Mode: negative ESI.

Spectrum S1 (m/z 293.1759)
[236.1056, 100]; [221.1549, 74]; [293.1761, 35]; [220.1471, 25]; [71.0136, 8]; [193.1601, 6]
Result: The ion is C17H25O4-. Estimated probability 1.00.
Annotated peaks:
  293.1761 C17H25O4- (precursor)
  236.1056 C13H16O4-•
  221.1549 C14H21O2-
  220.1471 C14H20O2-•
  193.1601 C13H21O-
  71.0136 C3H3O2-

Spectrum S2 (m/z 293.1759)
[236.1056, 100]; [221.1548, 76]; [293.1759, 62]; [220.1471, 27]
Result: Likely formula C17H26O4 ([M-H]-, ion C17H25O4-). Estimated probability 0.99.
Annotated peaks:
  293.1759 C17H25O4- (precursor)
  236.1056 C13H16O4-•
  221.1548 C14H21O2-
  220.1471 C14H20O2-•
Structure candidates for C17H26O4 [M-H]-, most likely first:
  CC(C)(C)C1=CC(O)(CCC(=O)O)C=C(C(C)(C)C)C1=O (37%)
  CCOC(=O)C1=CC(O)(C(C)(C)C)C(=O)C(C(C)(C)C)=C1 (4%)
  (3,5-ditert-butyl-4-hydroxyphenyl) 3-hydroxypropanoate, CC(C)(C)c1cc(OC(=O)CCO)cc(C(C)(C)C)c1O (4%)
  not listed (55%)

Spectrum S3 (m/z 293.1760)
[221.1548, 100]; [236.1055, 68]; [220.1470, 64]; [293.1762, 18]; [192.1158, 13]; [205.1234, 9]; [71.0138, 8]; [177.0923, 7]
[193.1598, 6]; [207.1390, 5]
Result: No annotation.

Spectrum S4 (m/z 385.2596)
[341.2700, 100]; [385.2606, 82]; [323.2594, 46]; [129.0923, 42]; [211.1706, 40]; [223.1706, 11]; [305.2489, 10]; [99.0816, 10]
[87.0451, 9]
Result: Likely formula C21H38O6 ([M-H]-, ion C21H37O6-). Likely class: Fatty Acyls. Estimated probability 0.99.
Annotated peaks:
  385.2606 C21H37O6- (precursor)
  341.2700 C20H37O4-
  323.2594 C20H35O3-
  305.2489 C20H33O2-
  223.1706 C14H23O2-
  211.1706 C13H23O2-
  129.0923 C7H13O2-
  99.0816 C6H11O-
  87.0451 C4H7O2-

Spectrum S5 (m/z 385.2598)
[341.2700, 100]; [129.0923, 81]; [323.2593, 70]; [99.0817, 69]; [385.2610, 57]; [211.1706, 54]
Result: Likely formula C21H38O6 ([M-H]-, ion C21H37O6-). Estimated probability 0.99.
Annotated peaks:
  385.2610 C21H37O6- (precursor)
  341.2700 C20H37O4-
  323.2593 C20H35O3-
  211.1706 C13H23O2-
  129.0923 C7H13O2-
  99.0817 C6H11O-

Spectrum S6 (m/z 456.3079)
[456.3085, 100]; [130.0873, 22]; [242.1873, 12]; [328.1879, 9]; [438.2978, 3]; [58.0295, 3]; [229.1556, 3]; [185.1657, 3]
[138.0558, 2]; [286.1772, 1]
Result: Likely formula C23H43N3O6 ([M-H]-, ion C23H42N3O6-). Estimated probability 0.99.
Annotated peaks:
  456.3085 C23H42N3O6- (precursor)
  438.2978 C23H40N3O5-
  328.1879 C15H26N3O5-
  286.1772 C13H24N3O4-
  242.1873 C12H24N3O2-
  229.1556 C11H21N2O3-
  185.1657 C10H21N2O-
  138.0558 C7H8NO2-
  130.0873 C6H12NO2-
  58.0295 C2H4NO-

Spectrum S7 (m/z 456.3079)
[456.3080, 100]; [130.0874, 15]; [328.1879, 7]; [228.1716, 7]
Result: Likely formula C23H43N3O6 ([M-H]-, ion C23H42N3O6-). Estimated probability 0.97.
Annotated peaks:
  456.3080 C23H42N3O6- (precursor)
  328.1879 C15H26N3O5-
  228.1716 C11H22N3O2-
  130.0874 C6H12NO2-

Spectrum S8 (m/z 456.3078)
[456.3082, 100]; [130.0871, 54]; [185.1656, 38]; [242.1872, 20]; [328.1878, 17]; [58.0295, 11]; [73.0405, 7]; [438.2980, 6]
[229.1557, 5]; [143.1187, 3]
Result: Likely formula C23H43N3O6 ([M-H]-, ion C23H42N3O6-). Estimated probability 0.98.
Annotated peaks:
  456.3082 C23H42N3O6- (precursor)
  438.2980 C23H40N3O5-
  328.1878 C15H26N3O5-
  242.1872 C12H24N3O2-
  229.1557 C11H21N2O3-
  185.1656 C10H21N2O-
  143.1187 C7H15N2O-
  130.0871 C6H12NO2-
  73.0405 C2H5N2O-
  58.0295 C2H4NO-

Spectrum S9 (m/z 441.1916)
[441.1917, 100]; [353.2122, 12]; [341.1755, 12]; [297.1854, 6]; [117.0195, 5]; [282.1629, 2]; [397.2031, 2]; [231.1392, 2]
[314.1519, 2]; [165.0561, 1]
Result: The ion is C25H29O7-. Estimated probability 1.00.
Annotated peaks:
  441.1917 C25H29O7- (precursor)
  397.2031 C24H29O5-
  353.2122 C23H29O3-
  341.1755 C21H25O4-
  314.1519 C19H22O4-•
  297.1854 C20H25O2-
  282.1629 C19H22O2-•
  231.1392 C15H19O2-
  165.0561 C9H9O3-
  117.0195 C4H5O4-

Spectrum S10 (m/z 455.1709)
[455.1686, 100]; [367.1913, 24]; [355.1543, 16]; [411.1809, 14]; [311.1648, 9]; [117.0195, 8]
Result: Unknown.

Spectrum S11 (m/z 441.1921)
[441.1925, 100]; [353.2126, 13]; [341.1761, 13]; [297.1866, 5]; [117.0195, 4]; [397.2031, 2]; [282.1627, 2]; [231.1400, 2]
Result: The ion is C25H29O7-. Estimated probability 1.00.
Annotated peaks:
  441.1925 C25H29O7- (precursor)
  397.2031 C24H29O5-
  353.2126 C23H29O3-
  341.1761 C21H25O4-
  297.1866 C20H25O2-
  282.1627 C19H22O2-•
  231.1400 C15H19O2-
  117.0195 C4H5O4-

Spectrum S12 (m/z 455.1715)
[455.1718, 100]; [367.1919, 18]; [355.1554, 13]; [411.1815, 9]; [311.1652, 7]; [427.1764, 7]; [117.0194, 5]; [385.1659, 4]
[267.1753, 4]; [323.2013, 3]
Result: The ion is C25H27O8-. Estimated probability 1.00.
Annotated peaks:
  455.1718 C25H27O8- (precursor)
  427.1764 C24H27O7-
  411.1815 C24H27O6-
  385.1659 C22H25O6-
  367.1919 C23H27O4-
  355.1554 C21H23O5-
  323.2013 C22H27O2-
  311.1652 C20H23O3-
  267.1753 C19H23O-
  117.0194 C4H5O4-

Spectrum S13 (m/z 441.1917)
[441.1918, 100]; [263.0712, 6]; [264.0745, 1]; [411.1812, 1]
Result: The ion is C25H29O7-. Estimated probability 0.94.
Annotated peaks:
  441.1918 C25H29O7- (precursor)
  411.1812 C24H27O6-
  263.0712 C17H11O3-

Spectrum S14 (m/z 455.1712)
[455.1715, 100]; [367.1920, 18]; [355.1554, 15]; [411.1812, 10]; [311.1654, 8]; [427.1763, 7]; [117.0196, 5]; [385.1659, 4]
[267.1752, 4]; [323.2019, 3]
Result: The ion is C25H27O8-. Likely class: Furopyrans. Estimated probability 1.00.
Annotated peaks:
  455.1715 C25H27O8- (precursor)
  427.1763 C24H27O7-
  411.1812 C24H27O6-
  385.1659 C22H25O6-
  367.1920 C23H27O4-
  355.1554 C21H23O5-
  323.2019 C22H27O2-
  311.1654 C20H23O3-
  267.1752 C19H23O-
  117.0196 C4H5O4-

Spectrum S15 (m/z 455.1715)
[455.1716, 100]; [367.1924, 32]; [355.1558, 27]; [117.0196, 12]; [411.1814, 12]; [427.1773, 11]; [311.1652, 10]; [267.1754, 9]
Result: The ion is C25H27O8-. Estimated probability 1.00.
Annotated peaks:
  455.1716 C25H27O8- (precursor)
  427.1773 C24H27O7-
  411.1814 C24H27O6-
  367.1924 C23H27O4-
  355.1558 C21H23O5-
  311.1652 C20H23O3-
  267.1754 C19H23O-
  117.0196 C4H5O4-

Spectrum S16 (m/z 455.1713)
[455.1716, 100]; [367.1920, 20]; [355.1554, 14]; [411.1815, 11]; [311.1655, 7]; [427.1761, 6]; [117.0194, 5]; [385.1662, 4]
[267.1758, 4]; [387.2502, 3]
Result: The ion is C25H27O8-. Likely class: Furopyrans. Estimated probability 1.00.
Annotated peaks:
  455.1716 C25H27O8- (precursor)
  427.1761 C24H27O7-
  411.1815 C24H27O6-
  385.1662 C22H25O6-
  367.1920 C23H27O4-
  355.1554 C21H23O5-
  311.1655 C20H23O3-
  267.1758 C19H23O-
  117.0194 C4H5O4-

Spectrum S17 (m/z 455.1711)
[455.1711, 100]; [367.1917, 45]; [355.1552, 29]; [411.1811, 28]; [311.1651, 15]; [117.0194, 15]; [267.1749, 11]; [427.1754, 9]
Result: The ion is C25H27O8-. Estimated probability 1.00.
Annotated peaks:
  455.1711 C25H27O8- (precursor)
  427.1754 C24H27O7-
  411.1811 C24H27O6-
  367.1917 C23H27O4-
  355.1552 C21H23O5-
  311.1651 C20H23O3-
  267.1749 C19H23O-
  117.0194 C4H5O4-

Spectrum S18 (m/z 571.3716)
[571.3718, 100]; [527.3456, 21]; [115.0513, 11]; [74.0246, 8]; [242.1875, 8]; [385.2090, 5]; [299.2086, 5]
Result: Likely formula C28H52N4O8 ([M-H]-, ion C28H51N4O8-). Estimated probability 0.98.
Annotated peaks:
  571.3718 C28H51N4O8- (precursor)
  527.3456 C26H47N4O7-
  385.2090 C17H29N4O6-
  299.2086 C14H27N4O3-
  242.1875 C12H24N3O2-
  115.0513 C4H7N2O2-
  74.0246 C2H4NO2-

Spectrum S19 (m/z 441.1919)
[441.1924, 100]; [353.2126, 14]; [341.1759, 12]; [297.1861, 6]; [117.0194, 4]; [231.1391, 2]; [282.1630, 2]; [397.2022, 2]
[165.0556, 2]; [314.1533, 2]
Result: The ion is C25H29O7-. Estimated probability 1.00.
Annotated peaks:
  441.1924 C25H29O7- (precursor)
  397.2022 C24H29O5-
  353.2126 C23H29O3-
  341.1759 C21H25O4-
  314.1533 C19H22O4-•
  297.1861 C20H25O2-
  282.1630 C19H22O2-•
  231.1391 C15H19O2-
  165.0556 C9H9O3-
  117.0194 C4H5O4-

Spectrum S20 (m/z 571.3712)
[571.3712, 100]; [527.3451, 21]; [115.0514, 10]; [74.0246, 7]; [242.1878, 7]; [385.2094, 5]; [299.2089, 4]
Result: Likely formula C28H52N4O8 ([M-H]-, ion C28H51N4O8-). Estimated probability 0.98.
Annotated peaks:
  571.3712 C28H51N4O8- (precursor)
  527.3451 C26H47N4O7-
  385.2094 C17H29N4O6-
  299.2089 C14H27N4O3-
  242.1878 C12H24N3O2-
  115.0514 C4H7N2O2-
  74.0246 C2H4NO2-

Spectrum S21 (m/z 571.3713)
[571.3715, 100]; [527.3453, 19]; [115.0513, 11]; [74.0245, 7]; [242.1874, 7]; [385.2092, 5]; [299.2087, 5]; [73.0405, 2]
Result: Likely formula C28H52N4O8 ([M-H]-, ion C28H51N4O8-). Estimated probability 0.98.
Annotated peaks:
  571.3715 C28H51N4O8- (precursor)
  527.3453 C26H47N4O7-
  385.2092 C17H29N4O6-
  299.2087 C14H27N4O3-
  242.1874 C12H24N3O2-
  115.0513 C4H7N2O2-
  74.0245 C2H4NO2-
  73.0405 C2H5N2O-

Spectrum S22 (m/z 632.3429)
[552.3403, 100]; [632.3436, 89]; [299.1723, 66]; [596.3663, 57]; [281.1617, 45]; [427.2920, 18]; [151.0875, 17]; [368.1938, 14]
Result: Likely formula C29H51N5O8 ([M+Cl]-, ion C29H51ClN5O8-). Estimated probability 0.90.
Annotated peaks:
  632.3436 C29H51ClN5O8- (precursor)
  596.3663 C29H50N5O8-
  552.3403 C27H46N5O7-
  427.2920 C21H39N4O5-
  368.1938 C16H26N5O5-
  281.1617 C13H21N4O3-
  151.0875 C8H11N2O-

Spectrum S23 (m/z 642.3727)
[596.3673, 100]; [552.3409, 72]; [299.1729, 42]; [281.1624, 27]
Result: The ion is C30H52N5O10-. Estimated probability 0.97.
Annotated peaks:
  596.3673 C29H50N5O8-
  552.3409 C27H46N5O7-
  299.1729 C13H23N4O4-
  281.1624 C13H21N4O3-

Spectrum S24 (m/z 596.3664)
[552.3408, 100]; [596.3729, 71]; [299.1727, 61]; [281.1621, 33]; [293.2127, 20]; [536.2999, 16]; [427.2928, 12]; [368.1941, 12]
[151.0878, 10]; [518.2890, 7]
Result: Not annotated.

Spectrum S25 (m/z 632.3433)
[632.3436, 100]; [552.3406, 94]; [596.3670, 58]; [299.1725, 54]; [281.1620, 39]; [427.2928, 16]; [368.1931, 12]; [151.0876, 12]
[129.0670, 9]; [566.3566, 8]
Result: Likely formula C29H51N5O8 ([M+Cl]-, ion C29H51ClN5O8-). Estimated probability 0.91.
Annotated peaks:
  632.3436 C29H51ClN5O8- (precursor)
  596.3670 C29H50N5O8-
  566.3566 C28H48N5O7-
  552.3406 C27H46N5O7-
  427.2928 C21H39N4O5-
  368.1931 C16H26N5O5-
  299.1725 C13H23N4O4-
  281.1620 C13H21N4O3-
  151.0876 C8H11N2O-
  129.0670 C5H9N2O2-

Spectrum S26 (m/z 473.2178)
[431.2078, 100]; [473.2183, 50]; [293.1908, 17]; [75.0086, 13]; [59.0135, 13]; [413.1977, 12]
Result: The ion is C26H33O8-. Estimated probability 0.99.
Annotated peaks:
  473.2183 C26H33O8- (precursor)
  431.2078 C24H31O7-
  413.1977 C24H29O6-
  293.1908 C21H25O-
  75.0086 C2H3O3-
  59.0135 C2H3O2-

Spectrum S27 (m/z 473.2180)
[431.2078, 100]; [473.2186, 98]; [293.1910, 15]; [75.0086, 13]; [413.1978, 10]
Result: The ion is C26H33O8-. Estimated probability 0.99.
Annotated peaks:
  473.2186 C26H33O8- (precursor)
  431.2078 C24H31O7-
  413.1978 C24H29O6-
  293.1910 C21H25O-
  75.0086 C2H3O3-

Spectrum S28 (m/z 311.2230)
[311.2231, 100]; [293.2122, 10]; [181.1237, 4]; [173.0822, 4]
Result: Likely formula C18H32O4 ([M-H]-, ion C18H31O4-). Estimated probability 0.98.
Annotated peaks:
  311.2231 C18H31O4- (precursor)
  293.2122 C18H29O3-
  181.1237 C11H17O2-
  173.0822 C8H13O4-

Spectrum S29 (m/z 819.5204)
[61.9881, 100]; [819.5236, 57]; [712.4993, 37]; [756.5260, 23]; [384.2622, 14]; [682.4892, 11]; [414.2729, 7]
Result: No confident match or formula.

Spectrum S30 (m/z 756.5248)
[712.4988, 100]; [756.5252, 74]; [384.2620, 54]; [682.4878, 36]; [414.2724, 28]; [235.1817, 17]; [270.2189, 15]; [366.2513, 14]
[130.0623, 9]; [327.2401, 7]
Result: The ion is C37H70N7O9-. Estimated probability 0.95.
Annotated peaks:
  756.5252 C37H70N7O9- (precursor)
  712.4988 C35H66N7O8-
  682.4878 C34H64N7O7-
  384.2620 C18H34N5O4-
  366.2513 C18H32N5O3-
  327.2401 C16H31N4O3-
  270.2189 C14H28N3O2-
  235.1817 C14H23N2O-
  130.0623 C4H8N3O2-

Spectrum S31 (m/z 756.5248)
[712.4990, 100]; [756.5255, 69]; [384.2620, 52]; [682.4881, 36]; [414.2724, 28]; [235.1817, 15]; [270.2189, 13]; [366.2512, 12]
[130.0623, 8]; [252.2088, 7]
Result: The ion is C37H70N7O9-. Estimated probability 0.95.
Annotated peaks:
  756.5255 C37H70N7O9- (precursor)
  712.4990 C35H66N7O8-
  682.4881 C34H64N7O7-
  414.2724 C19H36N5O5-
  384.2620 C18H34N5O4-
  366.2512 C18H32N5O3-
  270.2189 C14H28N3O2-
  252.2088 C14H26N3O-
  235.1817 C14H23N2O-
  130.0623 C4H8N3O2-

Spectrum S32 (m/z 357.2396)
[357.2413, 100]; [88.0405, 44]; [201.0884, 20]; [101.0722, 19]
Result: Likely formula C18H34N2O5 ([M-H]-, ion C18H33N2O5-). Estimated probability 0.98.
Annotated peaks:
  357.2413 C18H33N2O5- (precursor)
  201.0884 C8H13N2O4-
  101.0722 C4H9N2O-
  88.0405 C3H6NO2-
Structure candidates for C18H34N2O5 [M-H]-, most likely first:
  CCCCCCCCCC(O)CC(=O)NC(C)C(=O)NC(C)C(=O)O (in silico) (10%)
  not listed (90%)

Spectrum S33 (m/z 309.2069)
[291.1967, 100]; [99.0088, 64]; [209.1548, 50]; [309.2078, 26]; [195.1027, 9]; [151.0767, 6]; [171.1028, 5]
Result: Likely formula C18H30O4 ([M-H]-, ion C18H29O4-). Estimated probability 0.92.
Annotated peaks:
  309.2078 C18H29O4- (precursor)
  291.1967 C18H27O3-
  209.1548 C13H21O2-
  195.1027 C11H15O3-
  171.1028 C9H15O3-
  151.0767 C9H11O2-
  99.0088 C4H3O3-

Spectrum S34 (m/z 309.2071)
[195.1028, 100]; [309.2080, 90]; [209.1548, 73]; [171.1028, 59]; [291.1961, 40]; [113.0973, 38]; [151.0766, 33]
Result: Likely formula C18H30O4 ([M-H]-, ion C18H29O4-). Estimated probability 0.87.
Annotated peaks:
  309.2080 C18H29O4- (precursor)
  291.1961 C18H27O3-
  209.1548 C13H21O2-
  195.1028 C11H15O3-
  171.1028 C9H15O3-
  151.0766 C9H11O2-
  113.0973 C7H13O-

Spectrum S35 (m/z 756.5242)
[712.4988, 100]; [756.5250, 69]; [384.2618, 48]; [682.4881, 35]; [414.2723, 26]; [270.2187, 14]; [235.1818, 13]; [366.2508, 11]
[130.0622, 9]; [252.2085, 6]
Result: The ion is C37H70N7O9-. Estimated probability 0.95.
Annotated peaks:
  756.5250 C37H70N7O9- (precursor)
  712.4988 C35H66N7O8-
  682.4881 C34H64N7O7-
  384.2618 C18H34N5O4-
  270.2187 C14H28N3O2-
  252.2085 C14H26N3O-
  235.1818 C14H23N2O-
  130.0622 C4H8N3O2-

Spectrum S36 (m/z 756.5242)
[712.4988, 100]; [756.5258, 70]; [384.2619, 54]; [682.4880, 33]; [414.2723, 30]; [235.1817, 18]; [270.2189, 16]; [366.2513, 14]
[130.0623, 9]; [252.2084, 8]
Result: The ion is C37H70N7O9-. Estimated probability 0.95.
Annotated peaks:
  756.5258 C37H70N7O9- (precursor)
  712.4988 C35H66N7O8-
  682.4880 C34H64N7O7-
  384.2619 C18H34N5O4-
  366.2513 C18H32N5O3-
  270.2189 C14H28N3O2-
  252.2084 C14H26N3O-
  235.1817 C14H23N2O-
  130.0623 C4H8N3O2-

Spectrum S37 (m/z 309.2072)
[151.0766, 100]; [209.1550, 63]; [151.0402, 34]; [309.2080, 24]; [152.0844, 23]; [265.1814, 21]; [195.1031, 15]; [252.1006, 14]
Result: Likely formula C18H30O4 ([M-H]-, ion C18H29O4-). Estimated probability 0.85.
Annotated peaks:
  309.2080 C18H29O4- (precursor)
  265.1814 C16H25O3-
  209.1550 C13H21O2-
  195.1031 C11H15O3-
  152.0844 C9H12O2-•
  151.0766 C9H11O2-
  151.0402 C8H7O3-

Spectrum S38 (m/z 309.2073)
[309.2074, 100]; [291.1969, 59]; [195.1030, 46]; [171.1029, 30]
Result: Likely formula C18H30O4 ([M-H]-, ion C18H29O4-). Estimated probability 0.93.
Annotated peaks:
  309.2074 C18H29O4- (precursor)
  291.1969 C18H27O3-
  195.1030 C11H15O3-
  171.1029 C9H15O3-
